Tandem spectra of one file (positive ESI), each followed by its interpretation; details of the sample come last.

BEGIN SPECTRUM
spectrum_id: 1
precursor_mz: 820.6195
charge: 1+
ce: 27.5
(57.0704,17) (C4H9+),(71.0858,25) (C5H11+),(86.0967,29) (C5H12N+),(91.9503,44),
(146.9824,37),(184.0742,100) (C5H15NO4P+),(531.9388,17),(637.5447,23),
(761.5464,33) (C45H78O7P+),(798.9496,15)
END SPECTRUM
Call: [M+H]+ of PC O-40:6, C48H86NO7P. Observed at 13.3 min.

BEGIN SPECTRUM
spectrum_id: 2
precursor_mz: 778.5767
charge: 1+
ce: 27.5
(67.0546,12),(81.0704,14),(91.9482,12),(91.9542,15),
(95.0861,22) (C7H11+),(119.0860,14) (C9H11+),(121.1018,12) (C9H13+),(184.0743,24) (C5H15NO4P+),
(387.2897,100) (C25H39O3+),(392.2922,31) (C20H43NO4P+)
END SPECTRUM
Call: Level 3: C45H80NO7P | [M+H]+ | PE O-40:6 or isomer. Only the total of carbons and double bonds is known. (ether phosphatidylethanolamine). Observed at 13.3 min.

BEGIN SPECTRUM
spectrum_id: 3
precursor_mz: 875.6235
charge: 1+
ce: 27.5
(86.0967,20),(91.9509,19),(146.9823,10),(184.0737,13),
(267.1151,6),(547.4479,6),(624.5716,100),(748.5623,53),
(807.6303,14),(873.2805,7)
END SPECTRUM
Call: Not annotated. Observed at 13.3 min.

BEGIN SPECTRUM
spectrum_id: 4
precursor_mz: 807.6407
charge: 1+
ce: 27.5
(86.0970,31) (C5H12N+),(91.9526,29),(146.9826,19) (C2H5NaO4P+),(184.0740,100),
(233.0094,7),(403.0722,7),(465.9930,8),(505.3864,7),
(624.5729,70),(748.5675,22) (C42H80NNaO6P+)
END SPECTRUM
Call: Composition C45H89N2NaO6P+; not identified further. Likely class: Sphingolipids. Observed at 13.7 min.

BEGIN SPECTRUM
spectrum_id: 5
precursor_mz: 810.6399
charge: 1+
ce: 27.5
(86.0967,10) (C5H12N+),(91.9480,1),(91.9532,2),(125.0001,1),
(146.9823,21),(184.0740,100) (C5H15NO4P+),(605.5521,5) (C39H73O4+),(627.5323,8) (C41H71O4+),
(751.5228,2)
END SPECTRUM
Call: Composition C47H89NO7P+; not identified further. Likely class: Glycerophospholipids. Observed at 13.7 min.

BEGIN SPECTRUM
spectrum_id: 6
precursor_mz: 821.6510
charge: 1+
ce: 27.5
(70.9497,1),(70.9538,5),(86.0967,28) (C5H12N+),(91.9509,3),
(146.9822,20) (C2H5NaO4P+),(598.5955,3),(616.6032,1),(638.5868,100),
(762.5795,32) (C43H82NNaO6P+),(821.6566,4) (C46H91N2NaO6P+ (precursor))
END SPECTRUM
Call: Likely formula C46H91N2O6P ([M+Na]+, ion C46H91N2NaO6P+). Likely class: Sphingolipids. Observed at 13.8 min.

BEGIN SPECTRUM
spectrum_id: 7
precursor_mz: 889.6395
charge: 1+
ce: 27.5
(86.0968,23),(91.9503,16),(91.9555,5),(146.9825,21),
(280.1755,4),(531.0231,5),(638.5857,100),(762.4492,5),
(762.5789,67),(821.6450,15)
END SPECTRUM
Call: Unknown. Observed at 13.8 min.

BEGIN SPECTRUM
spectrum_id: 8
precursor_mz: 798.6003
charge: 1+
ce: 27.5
(86.0966,7) (C5H12N+),(91.9484,5),(91.9543,5),(146.9822,26),
(180.7988,3),(184.0740,100) (C5H15NO4P+),(206.8238,3),(593.5524,9) (C38H73O4+),
(615.5303,8),(701.1177,4)
END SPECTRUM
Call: Likely formula C45H84NO8P ([M+H]+, ion C45H85NO8P+). Likely class: Glycerophospholipids. Observed at 13.9 min.

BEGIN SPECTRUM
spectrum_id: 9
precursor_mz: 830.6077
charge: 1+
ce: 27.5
(67.0546,9) (C5H7+),(91.0545,14) (C7H7+),(91.9528,13),(93.0703,8) (C7H9+),
(95.0859,11) (C7H11+),(184.0739,100) (C5H15NO4P+),(185.0776,12),(348.3648,8) (C24H46N+),
(385.2745,52),(446.3383,14) (C24H49NO4P+)
END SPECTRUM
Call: Composition C49H85NO7P+; not identified further. Likely class: Glycerophospholipids. Observed at 14.0 min.

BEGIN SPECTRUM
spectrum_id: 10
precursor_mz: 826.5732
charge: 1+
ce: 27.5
(86.0967,5) (C5H12N+),(91.9524,7),(120.9669,3),(146.9823,5) (C2H5NaO4P+),
(164.0087,5) (C2H8NNaO4P+),(184.0740,100),(185.0776,17),(186.0786,4),
(685.5493,5),(783.5238,4)
END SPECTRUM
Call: Composition C47H82NNaO7P+; not identified further. Likely class: Glycerophospholipids. This ion alone may not settle the call. Observed at 14.1 min.

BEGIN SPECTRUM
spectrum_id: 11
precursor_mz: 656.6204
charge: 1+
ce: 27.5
(60.0448,63) (C2H6NO+),(91.9531,50),(204.1308,19),(264.2696,36) (C18H34N+),
(282.2795,100) (C18H36NO+),(300.2921,36) (C18H38NO2+),(407.4031,18),(456.4832,18),
(465.2726,19),(638.6072,47) (C40H80NO4+)
END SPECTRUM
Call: Likely formula C40H81NO5 ([M+H]+, ion C40H82NO5+). Likely class: Sphingolipids. Observed at 14.2 min.

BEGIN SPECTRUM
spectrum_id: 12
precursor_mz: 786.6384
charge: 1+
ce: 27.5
(60.0813,1),(86.0966,3),(104.1074,1),(125.0003,2),
(184.0740,100) (C5H15NO4P+)
END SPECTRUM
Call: Likely formula C45H88NO7P ([M+H]+, ion C45H89NO7P+). Likely class: Glycerophospholipids. Observed at 14.2 min.

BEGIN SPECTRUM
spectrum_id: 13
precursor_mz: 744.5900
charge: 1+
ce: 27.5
(57.0342,36) (C3H5O+),(57.0705,84) (C4H9+),(71.0861,100) (C5H11+),(85.1017,97) (C6H13+),
(91.9535,51),(136.8363,28),(184.0748,85) (C5H15NO4P+),(407.0053,30),
(411.3617,28),(603.5740,42) (C40H75O3+)
END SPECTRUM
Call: Composition C42H83NO7P+; not identified further. Likely class: Glycerophospholipids. Observed at 14.4 min.

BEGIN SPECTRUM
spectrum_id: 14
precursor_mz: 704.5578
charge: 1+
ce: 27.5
(71.0858,9) (C5H11+),(85.0493,8),(85.1019,11) (C6H13+),(91.9521,37),
(95.0861,13) (C7H11+),(109.1017,12) (C8H13+),(184.0742,12) (C5H15NO4P+),(215.7681,8),
(313.2749,100) (C19H37O3+),(392.2932,16) (C20H43NO4P+)
END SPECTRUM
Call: [M+H]+ of PE O-34:1, C39H78NO7P. Observed at 14.4 min.

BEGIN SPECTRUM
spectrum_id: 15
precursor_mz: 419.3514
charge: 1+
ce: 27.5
(57.0704,5) (C4H9+),(71.0858,6) (C5H11+),(85.1015,4),(107.0496,100) (C7H7O+),
(121.0653,4),(149.0603,11) (C9H9O2+)
END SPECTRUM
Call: Composition C27H47O3+; not identified further. Likely class: Fatty Acyls. Observed at 14.5 min.

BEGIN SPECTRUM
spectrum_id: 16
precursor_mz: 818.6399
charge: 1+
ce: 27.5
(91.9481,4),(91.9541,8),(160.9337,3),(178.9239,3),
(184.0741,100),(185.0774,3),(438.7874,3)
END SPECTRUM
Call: Not annotated. Observed at 14.7 min.

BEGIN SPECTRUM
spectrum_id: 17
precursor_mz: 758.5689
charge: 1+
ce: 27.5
(86.0968,4) (C5H12N+),(91.9485,1),(91.9547,2),(184.0740,100) (C5H15NO4P+)
END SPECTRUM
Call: [M+H]+ of PC 34:2, C42H80NO8P. Observed at 14.7 min.

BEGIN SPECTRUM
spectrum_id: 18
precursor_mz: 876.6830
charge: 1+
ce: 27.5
(86.0967,4) (C5H12N+),(91.9502,2),(104.1075,1),(125.0001,2),
(146.9823,2),(184.0740,100) (C5H15NO4P+)
END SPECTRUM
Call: [M+H]+ of PC O-44:6, C52H94NO7P. Observed at 14.7 min.

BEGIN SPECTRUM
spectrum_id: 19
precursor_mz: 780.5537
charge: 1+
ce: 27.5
(67.0546,26) (C5H7+),(81.0702,33) (C6H9+),(91.0545,25) (C7H7+),(93.0703,26) (C7H9+),
(95.0859,28) (C7H11+),(119.0861,32) (C9H11+),(203.1799,28) (C15H23+),(322.3480,35) (C22H44N+),
(361.2748,100) (C23H37O3+),(420.3250,61)
END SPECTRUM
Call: Composition C44H79NO8P+; not identified further. Likely class: Glycerophospholipids. Observed at 14.7 min.

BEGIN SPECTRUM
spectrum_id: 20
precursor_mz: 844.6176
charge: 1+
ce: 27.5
(60.9289,15),(86.0965,47) (C5H12N+),(91.9507,86),(146.9824,100) (C2H5NaO4P+),
(184.0736,97),(346.8906,25),(661.5497,39),(785.5468,47) (C45H79NaO7P+)
END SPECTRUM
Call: Composition C48H88NNaO7P+; not identified further. Likely class: Glycerophospholipids. Observed at 14.7 min.

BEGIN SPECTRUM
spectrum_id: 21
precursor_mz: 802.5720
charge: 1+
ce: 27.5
(86.0966,3),(91.9482,2),(91.9541,4),(120.9664,5),
(164.0085,7) (C2H8NNaO4P+),(184.0739,100),(185.0770,6),(463.2204,3),
(661.5519,5) (C43H74NaO3+),(759.5233,3)
END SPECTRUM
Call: Composition C45H82NNaO7P+; not identified further. Likely class: Glycerophospholipids. This ion alone may not settle the call. Observed at 14.8 min.

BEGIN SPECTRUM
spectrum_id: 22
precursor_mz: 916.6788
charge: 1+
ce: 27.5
(86.0966,4) (C5H12N+),(91.9513,16),(103.8541,3),(184.0741,100) (C5H15NO4P+),
(211.8550,3),(275.9209,4),(278.2322,4),(345.0172,3),
(644.1311,4),(793.3513,4)
END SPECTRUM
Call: [M+H]+ of PC 46:7, C54H94NO8P (rule-based lipid annotation). Observed at 14.8 min.

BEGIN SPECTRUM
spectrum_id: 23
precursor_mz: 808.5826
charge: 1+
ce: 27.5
(57.0703,18) (C4H9+),(69.0703,24) (C5H9+),(71.0858,16) (C5H11+),(83.0857,21) (C6H11+),
(86.0966,15) (C5H12N+),(97.1016,44) (C7H13+),(111.1174,14) (C8H15+),(146.9819,30) (C2H5NaO4P+),
(184.0739,100),(667.5959,14)
END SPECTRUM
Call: Composition C44H84NNaO8P+; not identified further. Likely class: Glycerophospholipids. This ion alone may not settle the call. Observed at 14.9 min.

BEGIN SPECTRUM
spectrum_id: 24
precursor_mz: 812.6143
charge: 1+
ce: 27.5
(71.0860,4) (C5H11+),(86.0967,30) (C5H12N+),(91.9510,3),(146.9823,100) (C2H5NaO4P+),
(184.0740,28),(469.2701,4),(607.5676,24),(629.5444,32),
(753.5421,10) (C41H79NaO8P+),(812.6111,4) (C44H88NNaO8P+ (precursor))
END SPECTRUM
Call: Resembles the [M+Na]+ spectrum of PC 34:1 (m/z 782.5670); the precursor differs by +C2H6. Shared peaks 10, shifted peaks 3. That gives C44H88NO8P ([M+Na]+). Treat the relationship as a lead only. Observed at 15.0 min.

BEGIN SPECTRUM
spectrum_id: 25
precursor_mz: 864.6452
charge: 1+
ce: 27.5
(86.0965,18) (C5H12N+),(91.9485,35),(91.9544,26),(146.9826,100) (C2H5NaO4P+),
(184.0741,39),(213.7804,17),(247.0163,20),(614.8210,19),
(659.6044,20),(681.5792,44)
END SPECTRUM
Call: [M+Na]+ of PC 40:2, C48H92NO8P. This ion alone may not settle the call. Observed at 15.1 min.

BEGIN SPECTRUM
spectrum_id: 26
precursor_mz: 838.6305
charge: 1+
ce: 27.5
(76.9556,5),(86.0967,37) (C5H12N+),(91.9529,19),(146.9823,100) (C2H5NaO4P+),
(184.0739,41),(324.6633,5),(498.2094,5),(633.5821,21),
(655.5609,39),(779.5571,18) (C43H81NaO8P+)
END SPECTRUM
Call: [M+Na]+ of PC 38:1, C46H90NO8P. This ion alone may not settle the call. Observed at 15.3 min.

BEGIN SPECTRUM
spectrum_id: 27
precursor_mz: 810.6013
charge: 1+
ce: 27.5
(86.0967,16) (C5H12N+),(91.9516,9),(124.9999,2),(135.1178,2),
(146.9820,17),(184.0739,100) (C5H15NO4P+),(264.2690,17) (C18H34N+),(480.7901,2),
(627.5898,36),(751.5836,11)
END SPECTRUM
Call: Likely formula C46H84NO8P ([M+H]+, ion C46H85NO8P+). Likely class: Glycerophospholipids. Observed at 15.4 min.

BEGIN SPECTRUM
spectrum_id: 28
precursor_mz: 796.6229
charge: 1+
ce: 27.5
(57.0704,30) (C4H9+),(71.0859,32) (C5H11+),(85.1016,21) (C6H13+),(91.9487,38),
(91.9551,30),(120.9658,17),(156.9174,17),(184.0739,100),
(655.5969,20),(744.9539,17)
END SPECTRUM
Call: Composition C44H88NNaO7P+; not identified further. Likely class: Glycerophospholipids. This ion alone may not settle the call. Observed at 15.4 min.

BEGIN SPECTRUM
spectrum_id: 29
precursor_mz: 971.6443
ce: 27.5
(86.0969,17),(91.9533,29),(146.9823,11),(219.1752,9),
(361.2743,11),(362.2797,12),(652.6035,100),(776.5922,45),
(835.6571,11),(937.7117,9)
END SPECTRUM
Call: No confident match or formula. Observed at 15.5 min.

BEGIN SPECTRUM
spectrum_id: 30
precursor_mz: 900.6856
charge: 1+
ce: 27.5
(72.9077,2),(86.0966,5) (C5H12N+),(91.9488,6),(91.9550,4),
(121.1021,3),(146.9816,2),(155.8351,2),(184.0739,100) (C5H15NO4P+),
(576.4327,2)
END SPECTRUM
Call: Composition C54H95NO7P+; not identified further. Observed at 15.6 min.

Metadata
Source: Mus musculus
Acquired on: Thermo Q Exactive Orbitrap
Sample metadata: medium: control diet; treatment: vehicle; material: blood plasma; chromatography: Reversed phase; Thermo Acclaim C30 (150 x 2.1mm,3um)
Title: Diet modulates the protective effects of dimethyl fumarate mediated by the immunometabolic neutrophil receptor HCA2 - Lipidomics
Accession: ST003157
